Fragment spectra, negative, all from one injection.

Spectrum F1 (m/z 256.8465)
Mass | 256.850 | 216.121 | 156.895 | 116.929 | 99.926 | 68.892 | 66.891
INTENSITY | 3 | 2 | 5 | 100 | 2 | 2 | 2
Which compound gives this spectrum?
Unassigned. Eluted at 1202 s. CE 40.

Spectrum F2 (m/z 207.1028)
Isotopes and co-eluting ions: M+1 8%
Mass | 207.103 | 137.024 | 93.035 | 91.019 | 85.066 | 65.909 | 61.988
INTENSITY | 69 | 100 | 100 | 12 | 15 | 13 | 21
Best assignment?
Composition C12H15O3-; not identified further. Confidence 1.00. Eluted at 1206 s. CE 40.
Peaks: 85.066: C5H9O-; 93.035: C6H5O-; 137.024: C7H5O3- loss of C5H10; 207.103: C12H15O3- precursor

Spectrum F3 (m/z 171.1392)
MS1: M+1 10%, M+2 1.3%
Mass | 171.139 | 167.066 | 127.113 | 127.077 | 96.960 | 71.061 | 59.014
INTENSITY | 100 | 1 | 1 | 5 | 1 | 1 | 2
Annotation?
Likely formula C10H20O2 ([M-H]-, ion C10H19O2-). Confidence 0.95. Eluted at 1208 s. CE 40.
Peaks: 59.014: C2H3O2-; 127.077: C7H11O2- loss of C3H8; 127.113: C8H15O- loss of C2H4O; 171.139: C10H19O2- precursor

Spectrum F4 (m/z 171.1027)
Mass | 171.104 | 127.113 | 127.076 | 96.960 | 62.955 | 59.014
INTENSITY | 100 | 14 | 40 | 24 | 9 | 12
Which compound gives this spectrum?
Composition C9H15O3-; not identified further. Confidence 0.99. Eluted at 1208 s. CE 40.
Peaks: 59.014: C2H3O2-; 127.076: C7H11O2- loss of C2H4O; 127.113: C8H15O- loss of CO2; 171.104: C9H15O3- precursor

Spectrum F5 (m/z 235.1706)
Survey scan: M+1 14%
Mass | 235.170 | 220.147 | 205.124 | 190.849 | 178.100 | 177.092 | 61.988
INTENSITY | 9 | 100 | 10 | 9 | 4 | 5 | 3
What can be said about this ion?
Likely formula C15H24O2 ([M-H]-, ion C15H23O2-). Confidence 1.00. Eluted at 1212 s. CE 40.
Ranked candidates for C15H24O2 [M-H]-: 31% 2,6-di-tert-butyl-4-methoxyphenol, COc1cc(C(C)(C)C)c(O)c(C(C)(C)C)c1; 16% 2,5-Di-tert-butyl-4-methoxyphenol, COc1cc(C(C)(C)C)c(O)cc1C(C)(C)C; 53% not listed
Peaks: 177.092: C11H13O2- loss of C4H10; 205.124: C13H17O2- loss of C2H6; 220.147: C14H20O2-•; 235.170: C15H23O2- precursor

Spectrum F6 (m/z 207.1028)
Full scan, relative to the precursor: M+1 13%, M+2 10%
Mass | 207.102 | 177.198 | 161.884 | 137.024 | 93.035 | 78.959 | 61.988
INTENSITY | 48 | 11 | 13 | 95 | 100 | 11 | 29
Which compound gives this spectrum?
Composition C12H15O3-; not identified further. Confidence 1.00. Eluted at 1217 s. CE 40.
Peaks: 93.035: C6H5O-; 137.024: C7H5O3- loss of C5H10; 207.102: C12H15O3- precursor

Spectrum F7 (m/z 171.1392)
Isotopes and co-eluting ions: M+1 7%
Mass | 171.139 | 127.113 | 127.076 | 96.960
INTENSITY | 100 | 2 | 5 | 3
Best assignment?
Likely formula C10H20O2 ([M-H]-, ion C10H19O2-). Confidence 0.98. Eluted at 1218 s. CE 40.
Peaks: 127.076: C7H11O2- loss of C3H8; 127.113: C8H15O- loss of C2H4O; 171.139: C10H19O2- precursor

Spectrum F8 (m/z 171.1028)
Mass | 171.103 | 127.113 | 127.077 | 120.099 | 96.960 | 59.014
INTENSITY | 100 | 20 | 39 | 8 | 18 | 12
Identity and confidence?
Composition C9H15O3-; not identified further. Confidence 0.99. Eluted at 1219 s. CE 40.
Peaks: 59.014: C2H3O2-; 127.077: C7H11O2- loss of C2H4O; 127.113: C8H15O- loss of CO2; 171.103: C9H15O3- precursor

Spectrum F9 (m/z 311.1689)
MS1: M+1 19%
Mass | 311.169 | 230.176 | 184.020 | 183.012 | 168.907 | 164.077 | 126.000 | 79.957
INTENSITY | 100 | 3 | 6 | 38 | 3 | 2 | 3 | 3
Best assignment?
Likely formula C17H28O3S ([M-H]-, ion C17H27O3S-). Confidence 0.97. Eluted at 1221 s. CE 40.
Ranked candidates for C17H28O3S [M-H]-: 13% 4-undecan-3-ylbenzenesulfonic acid, CCCCCCCCC(CC)c1ccc(S(=O)(=O)O)cc1; 11% 4-undecan-6-ylbenzenesulfonic acid, CCCCCC(CCCCC)c1ccc(S(=O)(=O)O)cc1; 7% C11-LAS, CCCCCCC(CCCC)c1ccc(S(=O)(=O)O)cc1; 7% 4-undecan-2-ylbenzenesulfonic acid, CCCCCCCCCC(C)c1ccc(S(=O)(=O)O)cc1; 62% not listed
Peaks: 183.012: C8H7O3S-; 184.020: C8H8O3S-•; 311.169: C17H27O3S- precursor

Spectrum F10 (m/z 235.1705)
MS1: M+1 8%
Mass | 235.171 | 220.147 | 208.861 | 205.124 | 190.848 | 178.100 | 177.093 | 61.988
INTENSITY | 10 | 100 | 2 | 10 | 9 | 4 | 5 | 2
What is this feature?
Likely formula C15H24O2 ([M-H]-, ion C15H23O2-). Confidence 1.00. Eluted at 1223 s. CE 40.
Ranked candidates for C15H24O2 [M-H]-: 31% 2,6-di-tert-butyl-4-methoxyphenol, COc1cc(C(C)(C)C)c(O)c(C(C)(C)C)c1; 16% 2,5-Di-tert-butyl-4-methoxyphenol, COc1cc(C(C)(C)C)c(O)cc1C(C)(C)C; 53% not listed
Peaks: 177.093: C11H13O2- loss of C4H10; 205.124: C13H17O2- loss of C2H6; 220.147: C14H20O2-•; 235.171: C15H23O2- precursor

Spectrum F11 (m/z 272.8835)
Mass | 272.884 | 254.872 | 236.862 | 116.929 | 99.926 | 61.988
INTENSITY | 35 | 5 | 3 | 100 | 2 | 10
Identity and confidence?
No confident match or formula. Eluted at 1224 s. CE 40.

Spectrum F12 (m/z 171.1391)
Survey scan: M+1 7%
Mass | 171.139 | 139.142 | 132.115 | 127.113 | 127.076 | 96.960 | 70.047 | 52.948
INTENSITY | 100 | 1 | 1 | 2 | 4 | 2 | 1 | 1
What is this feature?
Likely formula C10H20O2 ([M-H]-, ion C10H19O2-). Confidence 0.96. Eluted at 1229 s. CE 40.
Peaks: 127.076: C7H11O2- loss of C3H8; 127.113: C8H15O- loss of C2H4O; 171.139: C10H19O2- precursor

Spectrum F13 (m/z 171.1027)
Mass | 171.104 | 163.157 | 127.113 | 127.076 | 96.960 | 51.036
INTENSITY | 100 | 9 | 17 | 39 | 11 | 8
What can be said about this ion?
Composition C9H15O3-; not identified further. Confidence 0.99. Eluted at 1230 s. CE 40.
Peaks: 127.076: C7H11O2- loss of C2H4O; 127.113: C8H15O- loss of CO2; 171.104: C9H15O3- precursor

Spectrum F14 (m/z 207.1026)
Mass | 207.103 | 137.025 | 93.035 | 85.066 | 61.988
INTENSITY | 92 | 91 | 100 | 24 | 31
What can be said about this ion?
Composition C12H15O3-; not identified further. Class: Benzene and substituted derivatives. Confidence 1.00. Eluted at 1233 s. CE 40.
Peaks: 85.066: C5H9O-; 93.035: C6H5O-; 137.025: C7H5O3- loss of C5H10; 207.103: C12H15O3- precursor

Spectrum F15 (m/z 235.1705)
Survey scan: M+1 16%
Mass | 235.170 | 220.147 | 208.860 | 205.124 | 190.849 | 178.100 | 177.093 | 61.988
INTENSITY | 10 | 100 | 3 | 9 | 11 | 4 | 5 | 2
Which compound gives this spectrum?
Likely formula C15H24O2 ([M-H]-, ion C15H23O2-). Class: Phenols. Confidence 1.00. Eluted at 1234 s. CE 40.
Ranked candidates for C15H24O2 [M-H]-: 31% 2,6-di-tert-butyl-4-methoxyphenol, COc1cc(C(C)(C)C)c(O)c(C(C)(C)C)c1; 16% 2,5-Di-tert-butyl-4-methoxyphenol, COc1cc(C(C)(C)C)c(O)cc1C(C)(C)C; 53% not listed
Peaks: 177.093: C11H13O2- loss of C4H10; 205.124: C13H17O2- loss of C2H6; 220.147: C14H20O2-•; 235.170: C15H23O2- precursor

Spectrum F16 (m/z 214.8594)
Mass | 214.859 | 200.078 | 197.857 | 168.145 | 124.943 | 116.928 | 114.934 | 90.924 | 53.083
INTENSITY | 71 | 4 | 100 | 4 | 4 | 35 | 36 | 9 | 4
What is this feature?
Unknown. Eluted at 1234 s. CE 40.

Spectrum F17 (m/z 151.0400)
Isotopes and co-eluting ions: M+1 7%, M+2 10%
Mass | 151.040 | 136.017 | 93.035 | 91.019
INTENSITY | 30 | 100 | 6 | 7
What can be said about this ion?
Likely formula C8H8O3 ([M-H]-, ion C8H7O3-). Confidence 0.94. Eluted at 1239 s. CE 40.
Ranked candidates for C8H8O3 [M-H]-: 15% Methyl salicylate, COC(=O)c1ccccc1O; 7% 2-hydroxy-4-methoxybenzaldehyde, COc1ccc(C=O)c(O)c1; 4% Vanillin, COc1cc(C=O)ccc1O; 74% not listed
Peaks: 93.035: C6H5O- loss of C2H2O2; 136.017: C7H4O3-•; 151.040: C8H7O3- precursor

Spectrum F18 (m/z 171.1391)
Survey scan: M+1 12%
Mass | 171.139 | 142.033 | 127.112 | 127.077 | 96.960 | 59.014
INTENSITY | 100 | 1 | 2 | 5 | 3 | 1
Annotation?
Likely formula C10H20O2 ([M-H]-, ion C10H19O2-). Confidence 0.98. Eluted at 1240 s. CE 40.
Peaks: 59.014: C2H3O2-; 127.077: C7H11O2- loss of C3H8; 127.112: C8H15O- loss of C2H4O; 171.139: C10H19O2- precursor

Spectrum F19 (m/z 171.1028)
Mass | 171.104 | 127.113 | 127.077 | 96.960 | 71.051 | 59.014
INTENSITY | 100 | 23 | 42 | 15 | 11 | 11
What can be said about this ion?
Composition C9H15O3-; not identified further. Confidence 0.99. Eluted at 1240 s. CE 40.
Peaks: 59.014: C2H3O2-; 71.051: C4H7O-; 127.077: C7H11O2- loss of C2H4O; 127.113: C8H15O- loss of CO2; 171.104: C9H15O3- precursor

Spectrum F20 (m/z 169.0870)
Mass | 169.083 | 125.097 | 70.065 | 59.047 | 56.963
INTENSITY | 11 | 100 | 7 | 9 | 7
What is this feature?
Likely formula C9H14O3 ([M-H]-, ion C9H13O3-). Confidence 0.91. Eluted at 1241 s. CE 40.
Peaks: 125.097: C8H13O- loss of CO2

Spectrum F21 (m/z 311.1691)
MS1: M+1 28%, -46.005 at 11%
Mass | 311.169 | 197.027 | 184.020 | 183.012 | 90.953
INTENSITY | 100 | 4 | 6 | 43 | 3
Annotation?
Composition C17H27O3S-; not identified further. Class: Benzene and substituted derivatives. Confidence 1.00. Eluted at 1243 s. CE 40.
Peaks: 183.012: C8H7O3S-; 184.020: C8H8O3S-•; 197.027: C9H9O3S-; 311.169: C17H27O3S- precursor

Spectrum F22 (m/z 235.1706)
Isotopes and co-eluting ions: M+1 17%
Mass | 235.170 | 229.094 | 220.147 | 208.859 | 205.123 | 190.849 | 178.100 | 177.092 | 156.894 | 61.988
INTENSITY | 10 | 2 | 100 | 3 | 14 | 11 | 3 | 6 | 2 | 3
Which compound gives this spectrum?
Likely formula C15H24O2 ([M-H]-, ion C15H23O2-). Class: Phenols. Confidence 1.00. Eluted at 1245 s. CE 40.
Ranked candidates for C15H24O2 [M-H]-: 31% 2,6-di-tert-butyl-4-methoxyphenol, COc1cc(C(C)(C)C)c(O)c(C(C)(C)C)c1; 16% 2,5-Di-tert-butyl-4-methoxyphenol, COc1cc(C(C)(C)C)c(O)cc1C(C)(C)C; 53% not listed
Peaks: 177.092: C11H13O2- loss of C4H10; 205.123: C13H17O2- loss of C2H6; 220.147: C14H20O2-•; 235.170: C15H23O2- precursor

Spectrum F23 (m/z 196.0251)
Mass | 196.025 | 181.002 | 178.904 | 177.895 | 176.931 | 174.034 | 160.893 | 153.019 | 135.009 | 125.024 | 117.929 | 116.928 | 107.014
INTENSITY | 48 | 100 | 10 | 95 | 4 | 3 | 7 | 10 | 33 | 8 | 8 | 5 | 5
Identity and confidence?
Likely formula C8H7NO5 ([M-H]-, ion C8H6NO5-). Confidence 1.00. Eluted at 1249 s. CE 40.
Ranked candidates for C8H7NO5 [M-H]-: 60% 5-Nitrovanillin, COc1cc(C=O)cc([N+](=O)[O-])c1O; 3% (4-hydroxy-3-methoxyphenyl)-nitromethanone, COc1cc(C(=O)[N+](=O)[O-])ccc1O; 37% not listed
Peaks: 125.024: C6H5O3- loss of C2HNO2; 153.019: C7H5O4- loss of HNCO; 196.025: C8H6NO5- precursor

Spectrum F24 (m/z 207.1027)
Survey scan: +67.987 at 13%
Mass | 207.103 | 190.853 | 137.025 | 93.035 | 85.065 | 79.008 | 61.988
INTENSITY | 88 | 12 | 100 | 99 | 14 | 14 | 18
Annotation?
Composition C12H15O3-; not identified further. Confidence 1.00. Eluted at 1252 s. CE 40.
Peaks: 85.065: C5H9O-; 93.035: C6H5O-; 137.025: C7H5O3- loss of C5H10; 207.103: C12H15O3- precursor

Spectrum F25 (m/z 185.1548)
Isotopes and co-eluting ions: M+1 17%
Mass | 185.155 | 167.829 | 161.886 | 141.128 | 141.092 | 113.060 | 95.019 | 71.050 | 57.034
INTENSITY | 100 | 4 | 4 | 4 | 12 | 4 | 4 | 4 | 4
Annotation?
Composition C11H21O2-; not identified further. Confidence 0.95. Eluted at 1253 s. CE 40.
Ranked candidates for C11H22O2 [M-H]-: 13% 2,4-dimethylnonanoic acid, CCCCCC(C)CC(C)C(=O)O; 11% 2-butyl-4-methylhexanoic acid, CCCCC(CC(C)CC)C(=O)O; 7% 2,5-diethylheptanoic acid, CCC(CC)CCC(CC)C(=O)O; 5% CCC(CCCC(C)C)CC(=O)O (in silico); 64% not listed
Peaks: 57.034: C3H5O-; 71.050: C4H7O-; 113.060: C6H9O2- loss of C5H12; 141.092: C8H13O2- loss of C3H8; 141.128: C9H17O- loss of C2H4O; 185.155: C11H21O2- precursor

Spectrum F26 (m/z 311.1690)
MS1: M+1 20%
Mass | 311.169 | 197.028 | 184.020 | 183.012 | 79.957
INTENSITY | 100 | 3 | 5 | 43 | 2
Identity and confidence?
Likely formula C17H28O3S ([M-H]-, ion C17H27O3S-). Confidence 0.99. Eluted at 1254 s. CE 40.
Ranked candidates for C17H28O3S [M-H]-: 13% 4-undecan-3-ylbenzenesulfonic acid, CCCCCCCCC(CC)c1ccc(S(=O)(=O)O)cc1; 11% 4-undecan-6-ylbenzenesulfonic acid, CCCCCC(CCCCC)c1ccc(S(=O)(=O)O)cc1; 7% C11-LAS, CCCCCCC(CCCC)c1ccc(S(=O)(=O)O)cc1; 7% 4-undecan-2-ylbenzenesulfonic acid, CCCCCCCCCC(C)c1ccc(S(=O)(=O)O)cc1; 62% not listed
Peaks: 183.012: C8H7O3S-; 184.020: C8H8O3S-•; 197.028: C9H9O3S-; 311.169: C17H27O3S- precursor

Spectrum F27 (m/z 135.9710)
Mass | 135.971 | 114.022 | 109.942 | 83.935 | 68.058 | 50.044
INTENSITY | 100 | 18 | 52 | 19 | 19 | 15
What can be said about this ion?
Unassigned. Eluted at 1254 s. CE 40.

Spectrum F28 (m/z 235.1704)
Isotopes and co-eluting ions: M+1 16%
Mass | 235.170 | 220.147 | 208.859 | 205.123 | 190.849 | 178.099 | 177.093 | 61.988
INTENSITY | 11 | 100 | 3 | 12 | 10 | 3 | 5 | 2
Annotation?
Likely formula C15H24O2 ([M-H]-, ion C15H23O2-). Confidence 1.00. Eluted at 1255 s. CE 40.
Ranked candidates for C15H24O2 [M-H]-: 31% 2,6-di-tert-butyl-4-methoxyphenol, COc1cc(C(C)(C)C)c(O)c(C(C)(C)C)c1; 16% 2,5-Di-tert-butyl-4-methoxyphenol, COc1cc(C(C)(C)C)c(O)cc1C(C)(C)C; 53% not listed
Peaks: 177.093: C11H13O2- loss of C4H10; 205.123: C13H17O2- loss of C2H6; 220.147: C14H20O2-•; 235.170: C15H23O2- precursor

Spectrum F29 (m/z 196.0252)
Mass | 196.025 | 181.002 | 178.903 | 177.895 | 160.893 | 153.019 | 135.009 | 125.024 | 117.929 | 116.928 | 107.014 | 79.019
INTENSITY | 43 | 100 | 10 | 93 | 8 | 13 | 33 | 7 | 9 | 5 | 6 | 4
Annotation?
Likely formula C8H7NO5 ([M-H]-, ion C8H6NO5-). Confidence 1.00. Eluted at 1260 s. CE 40.
Ranked candidates for C8H7NO5 [M-H]-: 60% 5-Nitrovanillin, COc1cc(C=O)cc([N+](=O)[O-])c1O; 3% (4-hydroxy-3-methoxyphenyl)-nitromethanone, COc1cc(C(=O)[N+](=O)[O-])ccc1O; 37% not listed
Peaks: 79.019: C5H3O-; 125.024: C6H5O3- loss of C2HNO2; 153.019: C7H5O4- loss of HNCO; 196.025: C8H6NO5- precursor

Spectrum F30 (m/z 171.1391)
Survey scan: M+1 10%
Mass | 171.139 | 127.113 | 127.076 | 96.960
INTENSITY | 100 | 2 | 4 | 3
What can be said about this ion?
Likely formula C10H20O2 ([M-H]-, ion C10H19O2-). Confidence 0.98. Eluted at 1262 s. CE 40.
Peaks: 127.076: C7H11O2- loss of C3H8; 127.113: C8H15O- loss of C2H4O; 171.139: C10H19O2- precursor

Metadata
Acquired on: Thermo Q Exactive HF-X Orbitrap
Run type: pooled QC
Method: negative ion data-dependent MS/MS
Sample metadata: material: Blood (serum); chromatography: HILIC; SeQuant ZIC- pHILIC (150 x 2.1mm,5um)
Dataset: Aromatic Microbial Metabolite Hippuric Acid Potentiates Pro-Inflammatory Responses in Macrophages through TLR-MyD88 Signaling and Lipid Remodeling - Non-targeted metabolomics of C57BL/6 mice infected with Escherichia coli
